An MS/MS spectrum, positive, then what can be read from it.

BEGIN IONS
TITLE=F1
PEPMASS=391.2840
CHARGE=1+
116.9821 6
121.0295 6
133.9819 6
147.0270 8
149.0238 100 C8H5O3+
149.0531 9
150.0315 14
163.9881 13
167.0364 8
186.0103 9
187.8801 6
206.9758 7
217.8944 6
222.8814 6
247.7733 6
257.9284 5
279.1494 6
321.9176 6
322.2575 7
378.2204 6
389.2603 5
389.3372 6
END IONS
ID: Composition C24H39O4+; not identified further. Class: Benzene and substituted derivatives. (p = 0.99). Retention time: 770 s.

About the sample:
Instrument: maXis
This injection: method: aqueous extract, maXis; run type: blank
Dataset: Human dataset
Repository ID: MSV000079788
